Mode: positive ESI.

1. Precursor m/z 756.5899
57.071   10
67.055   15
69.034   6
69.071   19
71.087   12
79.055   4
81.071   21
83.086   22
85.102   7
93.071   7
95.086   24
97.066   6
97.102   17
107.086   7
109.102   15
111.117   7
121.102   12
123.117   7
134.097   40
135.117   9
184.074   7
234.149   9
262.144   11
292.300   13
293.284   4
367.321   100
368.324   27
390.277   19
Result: Main product ions: 367.321 C23H43O3+, 134.097 C9H12N+. C43H83NO7P+; most likely C43H82NO7P as [M+H]+. No structure assigned. Class: Glycerophospholipids. Confidence 0.98. Retention 13.6 min.

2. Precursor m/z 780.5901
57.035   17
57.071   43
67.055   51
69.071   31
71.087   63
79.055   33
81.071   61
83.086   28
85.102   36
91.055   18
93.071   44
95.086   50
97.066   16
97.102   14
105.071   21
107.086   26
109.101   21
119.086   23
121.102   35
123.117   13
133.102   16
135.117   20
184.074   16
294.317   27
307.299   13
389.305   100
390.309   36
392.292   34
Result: Peaks explained: 389.305 C25H41O3+, 81.071 C6H9+, 71.087 C5H11+. Ion formula C45H83NO7P+; adduct and structure open. Class: Glycerophospholipids. Confidence 0.96. Retention 13.6 min.

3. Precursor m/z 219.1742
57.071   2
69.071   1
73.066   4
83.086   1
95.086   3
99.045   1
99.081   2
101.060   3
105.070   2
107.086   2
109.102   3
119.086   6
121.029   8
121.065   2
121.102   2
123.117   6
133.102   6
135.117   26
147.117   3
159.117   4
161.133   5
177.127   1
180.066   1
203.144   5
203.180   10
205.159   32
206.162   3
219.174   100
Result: Peaks explained: 205.159 C14H21O+, 135.117 C10H15+. Ion formula C15H23O+; adduct and structure open. Confidence 1.00. Retention 13.5 min.
Structure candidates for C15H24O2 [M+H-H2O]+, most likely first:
2,6-di-tert-butyl-4-methoxyphenol, COc1cc(C(C)(C)C)c(O)c(C(C)(C)C)c1 (12%)
3,5-Di-tert-butyl-4-hydroxybenzyl alcohol, CC(C)(C)c1cc(CO)cc(C(C)(C)C)c1O (10%)
none of these (78%)

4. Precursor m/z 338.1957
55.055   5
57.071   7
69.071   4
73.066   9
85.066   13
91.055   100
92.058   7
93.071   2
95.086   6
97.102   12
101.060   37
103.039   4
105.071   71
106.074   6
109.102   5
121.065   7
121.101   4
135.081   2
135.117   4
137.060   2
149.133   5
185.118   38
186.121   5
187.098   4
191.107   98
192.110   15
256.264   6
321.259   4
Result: Fragment formulas: 191.107 C12H15O2+, 91.055 C7H7+. C18H28NO5+; most likely C18H24O5 as [M+NH4]+. No structure assigned. Confidence 0.96. Retention 13.6 min.

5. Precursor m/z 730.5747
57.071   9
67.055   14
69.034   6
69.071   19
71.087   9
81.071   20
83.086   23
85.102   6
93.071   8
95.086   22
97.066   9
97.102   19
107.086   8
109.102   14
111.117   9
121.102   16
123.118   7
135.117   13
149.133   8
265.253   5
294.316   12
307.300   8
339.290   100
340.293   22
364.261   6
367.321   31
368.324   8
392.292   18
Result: Peaks explained: 367.321 C23H43O3+, 339.290 C21H39O3+, 83.086 C6H11+. Ion formula C41H81NO7P+; adduct and structure open. Class: Glycerophospholipids. Confidence 1.00. Retention 13.6 min.

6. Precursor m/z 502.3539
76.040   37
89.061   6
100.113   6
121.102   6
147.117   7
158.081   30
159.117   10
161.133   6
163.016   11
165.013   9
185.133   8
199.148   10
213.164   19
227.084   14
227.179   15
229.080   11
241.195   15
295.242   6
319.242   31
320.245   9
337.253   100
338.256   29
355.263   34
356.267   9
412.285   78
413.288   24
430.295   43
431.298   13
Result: Fragments: 430.295 C26H40NO4+, 412.285 C26H38NO3+, 337.253 C24H33O+. Level 3: related to the [M+H-H2O]+ ion of glycocholic acid, CC(CCC(=O)NCC(=O)O)C1CCC2C3C(O)CC4CC(O)CCC4(C)C3CC(O)C12C, with +C4H6 (+54.0470 Da). Ion formula C30H48NO5+. The formula is firmer than the structure. Retention 13.5 min.

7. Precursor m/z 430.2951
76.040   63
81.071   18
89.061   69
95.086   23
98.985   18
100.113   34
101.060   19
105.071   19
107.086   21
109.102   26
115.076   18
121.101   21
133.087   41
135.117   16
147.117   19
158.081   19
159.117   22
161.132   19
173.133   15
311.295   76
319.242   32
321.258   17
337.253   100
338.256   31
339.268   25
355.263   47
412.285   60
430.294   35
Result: Peaks explained: 412.285 C26H38NO3+, 355.263 C24H35O2+, 337.253 C24H33O+, 76.040 C2H6NO2+. Ion formula C26H40NO4+; adduct and structure open. Class: Steroids and steroid derivatives. Confidence 0.98. Possibly an in-source product of scan 6. Retention 13.5 min.

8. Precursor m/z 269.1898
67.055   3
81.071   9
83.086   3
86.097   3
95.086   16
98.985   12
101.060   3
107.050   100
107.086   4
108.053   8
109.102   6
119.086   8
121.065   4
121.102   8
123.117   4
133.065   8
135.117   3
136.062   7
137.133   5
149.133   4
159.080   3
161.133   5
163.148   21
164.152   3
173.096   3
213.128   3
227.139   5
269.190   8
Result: Assigned ions: 163.148 C12H19+, 107.050 C7H7O+, 95.086 C7H11+. Ion formula C19H25O+; adduct and structure open. Confidence 0.99. Retention 13.6 min.

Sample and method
Sample origin: Fusarium fujikuroi
MS platform: Q Exactive
Study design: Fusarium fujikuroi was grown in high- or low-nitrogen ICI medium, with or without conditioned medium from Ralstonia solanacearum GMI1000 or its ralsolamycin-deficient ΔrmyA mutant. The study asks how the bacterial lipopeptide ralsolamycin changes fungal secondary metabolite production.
Medium: high-nitrogen ICI medium (60 mM NH4NO3)
Material: culture extract
Treatment: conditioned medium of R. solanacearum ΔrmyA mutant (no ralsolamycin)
Data set: Fusarium
Repository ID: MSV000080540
